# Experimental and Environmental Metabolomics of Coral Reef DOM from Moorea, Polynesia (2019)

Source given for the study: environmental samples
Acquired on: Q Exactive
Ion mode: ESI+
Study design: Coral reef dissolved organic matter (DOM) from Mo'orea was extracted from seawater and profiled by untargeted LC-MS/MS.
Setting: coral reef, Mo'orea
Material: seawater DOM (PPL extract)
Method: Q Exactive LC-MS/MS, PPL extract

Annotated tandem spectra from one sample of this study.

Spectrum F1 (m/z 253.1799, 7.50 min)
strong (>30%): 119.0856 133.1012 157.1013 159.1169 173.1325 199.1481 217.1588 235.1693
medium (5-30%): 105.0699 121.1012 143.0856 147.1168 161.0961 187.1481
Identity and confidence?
C15H25O3+; most likely C15H24O3 as [M+H]+. No structure assigned.
Peak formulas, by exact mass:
105.0699 C8H9+
119.0856 C9H11+
121.1012 C9H13+
133.1012 C10H13+
147.1168 C11H15+
157.1013 C12H13+
159.1169 C12H15+
173.1325 C13H17+
187.1481 C14H19+
199.1481 C15H19+
217.1588 C15H21O+
235.1693 C15H23O2+

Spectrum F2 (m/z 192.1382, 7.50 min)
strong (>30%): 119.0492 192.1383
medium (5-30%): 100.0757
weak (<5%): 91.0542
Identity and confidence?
C12H17NO, seen as [M+H]+; assigned to DEET, CCN(CC)C(=O)c1cccc(C)c1.
Peak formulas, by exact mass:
100.0757 C5H10NO+ from *C(=O)N(CC)CC
119.0492 C8H7O+ from *C(=O)c1cccc(C)c1
192.1383 C12H18NO+ (precursor)
Possible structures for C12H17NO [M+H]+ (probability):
DEET, CCN(CC)C(=O)c1cccc(C)c1 (0.94)
other (0.06)

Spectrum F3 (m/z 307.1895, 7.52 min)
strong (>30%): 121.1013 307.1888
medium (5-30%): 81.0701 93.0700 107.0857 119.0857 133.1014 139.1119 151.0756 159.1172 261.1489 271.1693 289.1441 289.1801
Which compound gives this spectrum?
Level 3: related to the [M+H]+ ion of parthenolide, C=C1C(=O)OC2C1CCC(C)=CCCC1(C)OC21, with +C3H6O (+58.0419 Da). Likely C18H26O4, observed as [M+H]+. Treat the relationship as a lead only.
Peak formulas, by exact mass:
81.0701 C6H9+
93.0700 C7H9+
107.0857 C8H11+
119.0857 C9H11+
121.1013 C9H13+
133.1014 C10H13+
139.1119 C9H15O+
151.0756 C9H11O2+
159.1172 C12H15+
261.1489 C16H21O3+
271.1693 C18H23O2+
289.1801 C18H25O3+
307.1888 C18H27O4+ (precursor)
